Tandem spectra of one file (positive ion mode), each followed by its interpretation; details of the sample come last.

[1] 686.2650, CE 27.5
(267.0857,2820) [C13H15O6+] (249.0752,2639) [C13H13O5+] (231.0648,170) (147.0437,470) [C9H7O2+] (145.0495,120)
(127.0389,760) [C6H7O3+] (123.0440,1130) [C7H7O2+] (119.0492,160) (109.0286,990) [C6H5O2+] (105.0337,9999) [C7H5O+]
(99.0442,170) (97.0287,860) [C5H5O2+] (95.0495,410) [C6H7O+] (91.0547,330) (85.0289,1110) [C4H5O2+]
(81.0340,1319) [C5H5O+] (79.0547,620) [C6H7+] (73.0290,250) (71.0498,110) (69.0341,700) [C4H5O+]
(57.0343,250) (53.0394,300)
Call: C31H44NO16+; most likely C31H40O16 as [M+NH4]+. No structure assigned. Confidence 0.99.

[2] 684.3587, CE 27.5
(267.0856,2890) [C13H15O6+] (249.0753,2409) [C13H13O5+] (203.1793,1639) [C15H23+] (147.1166,1540) [C11H15+] (133.1011,1220) [C10H13+]
(127.1117,1330) [C8H15O+] (123.0439,930) [C7H7O2+] (119.0856,3220) [C9H11+] (109.1014,4030) [C8H13+] (109.0287,1030) [C6H5O2+]
(107.0857,1160) [C8H11+] (105.0701,2719) [C8H9+] (105.0337,9999) [C7H5O+] (97.0286,1000) [C5H5O2+] (95.0858,2190) [C7H11+]
(93.0701,1070) [C7H9+] (85.0289,1050) [C4H5O2+] (81.0704,1490) [C6H9+] (81.0340,1250) [C5H5O+] (79.0548,960) [C6H7+]
(69.0706,1030) [C5H9+] (69.0341,880) [C4H5O+]
Call: C34H54NO13+; most likely C34H50O13 as [M+NH4]+. No structure assigned. Confidence 1.00.

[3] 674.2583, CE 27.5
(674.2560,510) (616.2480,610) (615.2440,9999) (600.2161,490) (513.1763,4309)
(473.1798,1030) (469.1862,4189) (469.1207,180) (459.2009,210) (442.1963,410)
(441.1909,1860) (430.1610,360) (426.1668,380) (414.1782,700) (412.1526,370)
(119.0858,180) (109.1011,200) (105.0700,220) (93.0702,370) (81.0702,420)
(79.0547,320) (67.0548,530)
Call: Unassigned.

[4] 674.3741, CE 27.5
(477.2837,4379) [C27H41O7+] (459.2733,4108) (267.1585,6869) [C15H23O4+] (193.1221,2859) [C12H17O2+] (157.1012,1260) [C12H13+]
(147.1166,1230) [C11H15+] (131.0853,1350) [C10H11+] (119.0856,1999) [C9H11+] (107.0858,1280) [C8H11+] (105.0701,2270) [C8H9+]
(95.0859,1220) [C7H11+] (95.0495,2839) [C6H7O+] (93.0702,2060) [C7H9+] (91.0546,3059) [C7H7+] (85.0289,1750) [C4H5O2+]
(83.0860,2280) [C6H11+] (81.0704,2971) [C6H9+] (81.0340,9999) [C5H5O+] (79.0547,2209) [C6H7+] (67.0549,2359) [C5H7+]
(57.0343,1930) [C3H5O+] (55.0550,1520) [C4H7+]
Call: C33H56NO13+; most likely C33H52O13 as [M+NH4]+. No structure assigned. Confidence 0.91.

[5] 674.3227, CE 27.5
(325.1123,1760) [C12H21O10+] (163.0599,1670) [C6H11O5+] (153.1275,870) [C10H17O+] (145.0494,3220) [C6H9O4+] (135.1167,4050) [C10H15+]
(127.0390,2280) [C6H7O3+] (109.0286,930) [C6H5O2+] (107.0858,7680) [C8H11+] (105.0702,650) [C8H9+] (97.0287,2529) [C5H5O2+]
(95.0859,1010) [C7H11+] (95.0494,570) [C6H7O+] (93.0702,6581) [C7H9+] (91.0546,1620) [C7H7+] (85.0289,9999) [C4H5O2+]
(81.0704,520) [C6H9+] (81.0340,730) [C5H5O+] (79.0547,1130) [C6H7+] (69.0342,1920) [C4H5O+] (61.0292,960) [C2H5O2+]
(57.0343,660) [C3H5O+] (55.0550,520) [C4H7+]
Call: C28H52NO17+; most likely C28H48O17 as [M+NH4]+. No structure assigned. Confidence 0.98.

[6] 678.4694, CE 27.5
(678.4689,1529) [C35H69NO9P+ precursor] (184.0729,9999) [C5H15NO4P+] (131.0852,190) (124.9997,3579) [C2H6O4P+] (109.1013,310)
(107.0855,270) (105.0701,350) (104.1071,290) (98.9844,470) [H4O4P+] (97.0650,160)
(95.0858,460) [C7H11+] (93.0702,430) [C7H9+] (92.0892,180) (91.0545,360) (86.0968,4980) [C5H12N+]
(81.0702,530) [C6H9+] (79.0546,330) (71.0735,360) (69.0703,200) (67.0549,600) [C5H7+]
(60.0815,940) [C3H10N+] (55.0549,240)
Call: Ion formula C35H69NO9P+; adduct and structure open. Class: Glycerophospholipids. Confidence 0.98.

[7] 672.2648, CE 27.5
(267.0856,920) [C13H15O6+] (249.0748,1629) (217.0855,840) [C13H13O3+] (205.0857,1290) [C12H13O3+] (187.0750,880) [C12H11O2+]
(175.0751,1970) [C11H11O2+] (173.0592,1060) [C11H9O2+] (167.0699,810) [C9H11O3+] (145.0647,890) [C10H9O+] (137.0596,1990) [C8H9O2+]
(127.0390,710) [C6H7O3+] (123.0439,890) [C7H7O2+] (109.0287,1060) [C6H5O2+] (105.0337,9999) [C7H5O+] (97.0287,1180) [C5H5O2+]
(95.0495,1230) [C6H7O+] (93.0702,910) [C7H9+] (85.0289,980) [C4H5O2+] (81.0703,680) [C6H9+] (81.0340,2390) [C5H5O+]
(79.0547,920) [C6H7+] (69.0341,910) [C4H5O+]
Call: C34H42NO13+; most likely C34H38O13 as [M+NH4]+. No structure assigned. Class: Lignan glycosides. Confidence 0.99.
Chance of each structure for C34H38O13 [M+NH4]+: 0.13 COc1cc(C2OCC3C(c4cc(OC)c(O)c(OC)c4)OCC23)ccc1OC1OC(COC(=O)c2ccccc2)C(O)C(O)C1O (in silico) | 0.06 COc1cc(C2OCC3C(c4cc(OC)c(OC5OC(COC(=O)c6ccccc6)C(O)C(O)C5O)c(OC)c4)OCC23)ccc1O (in silico) | 0.81 other

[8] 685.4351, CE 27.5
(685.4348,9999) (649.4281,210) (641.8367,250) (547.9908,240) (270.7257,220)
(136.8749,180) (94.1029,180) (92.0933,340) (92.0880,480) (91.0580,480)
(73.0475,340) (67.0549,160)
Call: Unknown.

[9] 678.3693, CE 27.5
(481.2785,6181) [C26H41O8+] (463.2677,1789) (285.1687,2070) (271.1535,2250) [C14H23O5+] (253.1429,9999) [C14H21O4+]
(211.1325,2900) [C12H19O3+] (193.1223,2680) [C12H17O2+] (151.1115,2981) [C10H15O+] (133.1010,7328) [C10H13+] (119.0856,1470) [C9H11+]
(109.1014,5390) [C8H13+] (107.0857,3259) [C8H11+] (105.0701,3650) [C8H9+] (95.0495,2080) [C6H7O+] (93.0703,2280) [C7H9+]
(91.0546,4370) [C7H7+] (85.0288,1880) [C4H5O2+] (83.0861,1460) [C6H11+] (81.0704,4160) [C6H9+] (81.0339,4160) [C5H5O+]
(79.0548,2240) [C6H7+] (67.0549,4431) [C5H7+]
Call: C32H56NO14+; most likely C32H52O14 as [M+NH4]+. No structure assigned. Confidence 0.97.

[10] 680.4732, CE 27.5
(423.3614,9999) (405.3511,2839) (303.2313,2549) (201.1636,2390) [C15H21+] (189.1634,3300) [C14H21+]
(187.1476,2671) [C14H19+] (173.1322,2450) [C13H17+] (171.1164,2430) [C13H15+] (159.1167,3100) [C12H15+] (147.1167,2910) [C11H15+]
(145.1011,3689) [C11H13+] (133.1010,3520) [C10H13+] (121.1013,3239) [C9H13+] (119.0856,5497) [C9H11+] (109.1014,5507) [C8H13+]
(107.0858,4641) [C8H11+] (105.0701,3259) [C8H9+] (95.0858,6269) [C7H11+] (93.0702,2639) [C7H9+] (81.0704,4719) [C6H9+]
(69.0705,4108) [C5H9+] (67.0549,2539) [C5H7+]
Call: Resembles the [M+NH4]+ spectrum of Momordicoside L (CC(CC=CC(C)(C)O)C1CCC2(C)C3C(OC4OC(CO)C(O)C(O)C4O)C=C4C(CCC(O)C4(C)C)C3(C=O)CCC12C, m/z 652.4419); the precursor differs by +C2H4. 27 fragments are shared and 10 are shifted. Likely C38H62O9, observed as [M+NH4]+. The link is tentative.

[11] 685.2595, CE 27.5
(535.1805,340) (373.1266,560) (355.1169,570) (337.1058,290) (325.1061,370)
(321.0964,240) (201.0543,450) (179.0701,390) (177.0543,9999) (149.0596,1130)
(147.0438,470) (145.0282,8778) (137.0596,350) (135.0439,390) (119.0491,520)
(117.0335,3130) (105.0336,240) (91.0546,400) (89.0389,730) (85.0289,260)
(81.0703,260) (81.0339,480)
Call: Not annotated.

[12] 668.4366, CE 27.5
(453.3362,3239) (425.3404,4589) [C29H45O2+] (221.1533,4040) [C14H21O2+] (203.1792,5268) [C15H23+] (191.1427,9999) [C13H19O+]
(187.1477,3091) [C14H19+] (173.1320,4890) [C13H17+] (163.1481,2259) [C12H19+] (159.1167,2250) [C12H15+] (147.1167,3249) [C11H15+]
(145.1011,3110) [C11H13+] (133.1011,4350) [C10H13+] (131.0856,3210) [C10H11+] (121.1012,3379) [C9H13+] (119.0856,6069) [C9H11+]
(109.1014,5229) [C8H13+] (107.0858,5541) [C8H11+] (105.0701,4680) [C8H9+] (95.0858,6030) [C7H11+] (93.0703,2590) [C7H9+]
(81.0704,3120) [C6H9+] (67.0549,3369) [C5H7+]
Call: C36H62NO10+; most likely C36H58O10 as [M+NH4]+. No structure assigned. Class: Prenol lipids. Confidence 0.95.
Chance of each structure for C36H58O10 [M+NH4]+: 0.12 Pedunculoside, CC1CCC2(C(=O)OC3OC(CO)C(O)C(O)C3O)CCC3(C)C(=CCC4C5(C)CCC(O)C(C)(CO)C5CCC43C)C2C1(C)O | 0.88 other

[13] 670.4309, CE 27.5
(453.3353,1639) [C30H45O3+] (215.1792,520) [C16H23+] (201.1635,790) [C15H21+] (189.1641,620) [C14H21+] (187.1479,540) [C14H19+]
(173.1322,510) [C13H17+] (159.1167,770) [C12H15+] (147.1166,610) [C11H15+] (147.0439,9999) [C9H7O2+] (145.1014,750) [C11H13+]
(133.1011,930) [C10H13+] (123.0441,1629) [C7H7O2+] (121.1014,830) [C9H13+] (119.0857,1250) [C9H11+] (119.0491,3081) [C8H7O+]
(109.1014,690) [C8H13+] (107.0858,1050) [C8H11+] (105.0701,870) [C8H9+] (95.0858,1290) [C7H11+] (93.0704,740) [C7H9+]
(91.0546,1450) [C7H7+] (81.0704,810) [C6H9+]
Call: C39H60NO8+; most likely C39H56O8 as [M+NH4]+. No structure assigned. Class: Prenol lipids. Confidence 0.98.

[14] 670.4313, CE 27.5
(617.3811,5981) (201.1635,2739) [C15H21+] (189.1637,3130) [C14H21+] (187.1479,4480) [C14H19+] (159.1165,2729) [C12H15+]
(147.1167,2490) [C11H15+] (147.0439,9999) [C9H7O2+] (145.1011,4069) [C11H13+] (133.1011,4121) [C10H13+] (123.0440,9408) [C7H7O2+]
(121.1012,4250) [C9H13+] (119.0855,6630) [C9H11+] (119.0492,3210) [C8H7O+] (109.1015,2749) [C8H13+] (107.0857,5488) [C8H11+]
(107.0493,6938) [C7H7O+] (105.0701,3469) [C8H9+] (95.0859,6127) [C7H11+] (95.0495,2629) [C6H7O+] (93.0703,2759) [C7H9+]
(91.0547,2539) [C7H7+] (81.0703,3149) [C6H9+]
Call: C39H60NO8+; most likely C39H56O8 as [M+NH4]+. No structure assigned. Class: Prenol lipids. Confidence 0.98.

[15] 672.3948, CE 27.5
(475.3045,9999) [C28H43O6+] (281.1744,1650) [C16H25O4+] (269.1742,2440) [C15H25O4+] (171.1166,990) [C13H15+] (149.1325,1500) [C11H17+]
(147.1165,1739) [C11H15+] (133.1007,850) [C10H13+] (119.0854,1550) [C9H11+] (107.0859,1970) [C8H11+] (105.0701,2159) [C8H9+]
(95.0857,2070) [C7H11+] (95.0494,1319) [C6H7O+] (93.0703,5517) [C7H9+] (91.0547,3249) [C7H7+] (83.0860,860) [C6H11+]
(83.0498,1120) [C5H7O+] (81.0704,4880) [C6H9+] (79.0547,4170) [C6H7+] (69.0706,1170) [C5H9+] (67.0549,4099) [C5H7+]
(57.0342,990) [C3H5O+] (55.0550,1360) [C4H7+]
Call: C34H58NO12+; most likely C34H54O12 as [M+NH4]+. No structure assigned. Confidence 0.87.

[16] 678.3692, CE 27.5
(481.2786,5761) [C26H41O8+] (463.2681,1980) (285.1692,1990) [C15H25O5+] (271.1535,2240) [C14H23O5+] (253.1429,9999) [C14H21O4+]
(211.1326,2910) [C12H19O3+] (193.1219,2380) [C12H17O2+] (151.1116,2949) [C10H15O+] (133.1011,6420) [C10H13+] (109.1014,4829) [C8H13+]
(107.0857,2749) [C8H11+] (105.0701,3401) [C8H9+] (95.0495,1639) [C6H7O+] (93.0702,1880) [C7H9+] (91.0546,3750) [C7H7+]
(85.0289,1450) [C4H5O2+] (83.0860,1360) [C6H11+] (83.0497,1390) [C5H7O+] (81.0704,4040) [C6H9+] (81.0340,3540) [C5H5O+]
(79.0547,2209) [C6H7+] (67.0549,3391) [C5H7+]
Call: C32H56NO14+; most likely C32H52O14 as [M+NH4]+. No structure assigned. Confidence 0.97.

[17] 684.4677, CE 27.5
(209.1534,9647) [C13H21O2+] (191.1429,4628) [C13H19O+] (173.1324,5229) [C13H17+] (149.1326,3159) [C11H17+] (145.1009,3540) [C11H13+]
(133.1011,9999) [C10H13+] (131.0854,4209) [C10H11+] (121.1012,5829) [C9H13+] (119.0854,4719) [C9H11+] (109.1014,5571) [C8H13+]
(109.0650,5449) [C7H9O+] (107.0858,6889) [C8H11+] (105.0701,6069) [C8H9+] (95.0859,4909) [C7H11+] (95.0495,7411) [C6H7O+]
(93.0703,7280) [C7H9+] (91.0545,4099) [C7H7+] (83.0496,3469) [C5H7O+] (81.0704,7821) [C6H9+] (79.0547,4860) [C6H7+]
(67.0549,4909) [C5H7+] (55.0551,4689) [C4H7+]
Call: Level 4: C37H62O10 | [M+NH4]+.

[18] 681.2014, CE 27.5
(229.0697,100) (169.0494,300) (147.0439,9999) [C9H7O2+] (139.0387,100) (127.0389,750) [C6H7O3+]
(119.0492,3769) [C8H7O+] (109.0286,2619) [C6H5O2+] (99.0444,180) (97.0287,530) [C5H5O2+] (93.0704,120)
(91.0546,1410) [C7H7+] (85.0289,110) (81.0703,100) (81.0340,1470) [C5H5O+] (69.0341,250)
(67.0185,130) (65.0392,100) (53.0394,170)
Call: Ion formula probably C31H37O17+. Confidence 0.82.

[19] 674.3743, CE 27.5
(477.2839,3469) [C27H41O7+] (459.2731,4751) (285.1690,1820) [C15H25O5+] (267.1584,7221) [C15H23O4+] (211.1321,1710)
(193.1220,3181) [C12H17O2+] (157.1009,1520) [C12H13+] (131.0854,1470) [C10H11+] (129.0698,1639) [C10H9+] (119.0857,2030) [C9H11+]
(105.0701,2390) [C8H9+] (95.0494,2890) [C6H7O+] (93.0702,1780) [C7H9+] (91.0546,3401) [C7H7+] (85.0288,1889) [C4H5O2+]
(83.0860,2529) [C6H11+] (81.0703,2629) [C6H9+] (81.0340,9999) [C5H5O+] (79.0547,2700) [C6H7+] (67.0549,2290) [C5H7+]
(57.0343,1770) [C3H5O+] (55.0550,1500) [C4H7+]
Call: C33H56NO13+; most likely C33H52O13 as [M+NH4]+. No structure assigned. Confidence 0.91.

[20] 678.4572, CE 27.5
(439.3560,9999) [C30H47O2+] (421.3452,1579) (273.1840,1080) (185.1322,1050) [C14H17+] (173.1321,880) [C13H17+]
(171.1165,880) [C13H15+] (159.1165,1500) [C12H15+] (157.1010,1110) [C12H13+] (145.1009,1090) [C11H13+] (141.0908,1930) [C8H13O2+]
(133.1009,1590) [C10H13+] (123.0803,900) [C8H11O+] (121.1011,1360) [C9H13+] (119.0855,1160) [C9H11+] (109.1013,2929) [C8H13+]
(107.0857,1479) [C8H11+] (105.0700,1269) [C8H9+] (95.0858,4331) [C7H11+] (93.0702,1000) [C7H9+] (81.0703,1889) [C6H9+]
(69.0705,2661) [C5H9+] (67.0549,1220) [C5H7+]
Call: Ion formula probably C38H64NO9+. Confidence 0.66.
Chance of each structure for C38H60O9 [M+NH4]+: 0.19 CC(=O)OC1CCC2(C)C3=C(CCC2C1(C)C)C1(C)CCC(C(C=CCC(C)C)C(=O)OC2OC(CO)C(O)C(O)C2O)C1(C)CC3 | 0.08 Tsugarioside a, CC(=O)OC1CCC2(C)C3=C(CCC2C1(C)C)C1(C)CCC(C(CCC=C(C)C)C(=O)OC2OC(CO)C(O)C(O)C2O)C1(C)CC3 | 0.73 other

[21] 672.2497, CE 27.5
(267.0858,2549) [C13H15O6+] (249.0752,1120) [C13H13O5+] (231.0648,300) (145.0494,100) (127.0389,660) [C6H7O3+]
(123.0440,1310) [C7H7O2+] (109.0286,750) [C6H5O2+] (105.0337,9999) [C7H5O+] (99.0444,150) (97.0287,710) [C5H5O2+]
(95.0856,120) (95.0495,550) [C6H7O+] (93.0702,110) (85.0289,1170) [C4H5O2+] (81.0705,110)
(81.0340,1040) [C5H5O+] (79.0547,540) [C6H7+] (69.0341,720) [C4H5O+] (57.0343,110) (53.0394,310)
Call: C30H42NO16+; most likely C30H38O16 as [M+NH4]+. No structure assigned. Confidence 0.92.

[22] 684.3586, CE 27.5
(267.0858,1680) [C13H15O6+] (249.0751,1739) [C13H13O5+] (203.1792,730) [C15H23+] (147.1167,730) [C11H15+] (127.0389,670) [C6H7O3+]
(123.0441,860) [C7H7O2+] (119.0855,950) [C9H11+] (109.1014,770) [C8H13+] (109.0285,860) [C6H5O2+] (107.0857,1050) [C8H11+]
(105.0701,1250) [C8H9+] (105.0337,9999) [C7H5O+] (97.0287,970) [C5H5O2+] (95.0858,980) [C7H11+] (95.0495,620) [C6H7O+]
(93.0702,830) [C7H9+] (85.0289,940) [C4H5O2+] (81.0704,1000) [C6H9+] (81.0340,1379) [C5H5O+] (79.0547,800) [C6H7+]
(69.0341,810) [C4H5O+] (67.0549,480) [C5H7+]
Call: C34H54NO13+; most likely C34H50O13 as [M+NH4]+. No structure assigned. Confidence 1.00.

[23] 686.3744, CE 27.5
(267.0855,1250) (249.0750,1190) (205.1947,400) [C15H25+] (149.1321,560) [C11H17+] (135.1166,320)
(127.0388,560) [C6H7O3+] (123.1167,340) (123.0440,1020) [C7H7O2+] (121.1011,360) (109.1013,510) [C8H13+]
(109.0285,690) [C6H5O2+] (107.0857,610) [C8H11+] (105.0337,9999) [C7H5O+] (97.0286,820) [C5H5O2+] (95.0858,470) [C7H11+]
(95.0494,730) [C6H7O+] (93.0702,520) [C7H9+] (85.0288,820) [C4H5O2+] (81.0703,550) [C6H9+] (81.0339,1280) [C5H5O+]
(79.0547,680) [C6H7+] (69.0341,730) [C4H5O+]
Call: C34H56NO13+; most likely C34H52O13 as [M+NH4]+. No structure assigned. Class: Prenol lipids. Confidence 0.96.

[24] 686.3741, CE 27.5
(489.2837,9999) [C28H41O7+] (283.1534,2359) [C15H23O5+] (281.1742,3630) [C16H25O4+] (207.1371,1269) (171.1166,1369) [C13H15+]
(163.1118,1310) [C11H15O+] (147.1166,2090) [C11H15+] (145.1009,1860) [C11H13+] (129.0696,1230) [C10H9+] (119.0856,2120) [C9H11+]
(107.0858,1680) [C8H11+] (105.0701,2639) [C8H9+] (95.0857,2090) [C7H11+] (95.0495,1949) [C6H7O+] (93.0702,5151) [C7H9+]
(91.0546,3950) [C7H7+] (83.0496,1369) [C5H7O+] (81.0703,3769) [C6H9+] (81.0339,1240) [C5H5O+] (79.0547,5429) [C6H7+]
(67.0549,3000) [C5H7+] (55.0550,2130) [C4H7+]
Call: C34H56NO13+; most likely C34H52O13 as [M+NH4]+. No structure assigned. Confidence 0.90.

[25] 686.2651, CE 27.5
(267.0857,2690) [C13H15O6+] (249.0753,2270) [C13H13O5+] (231.0654,140) (147.0440,480) [C9H7O2+] (145.0499,150)
(127.0389,660) [C6H7O3+] (123.0441,1180) [C7H7O2+] (119.0492,140) (109.0286,960) [C6H5O2+] (105.0337,9999) [C7H5O+]
(99.0442,260) (97.0287,900) [C5H5O2+] (95.0495,460) [C6H7O+] (91.0546,320) (85.0289,1090) [C4H5O2+]
(81.0703,110) (81.0340,1330) [C5H5O+] (79.0548,540) [C6H7+] (73.0289,230) (69.0342,780) [C4H5O+]
(57.0342,200) (53.0394,300)
Call: C31H44NO16+; most likely C31H40O16 as [M+NH4]+. No structure assigned. Confidence 0.99.

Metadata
Source given for the study: Prunus persica
Mass spectrometer: Q Exactive
Title: Reference metabolome of Prunus persica, several tissues, redundant spectra removed
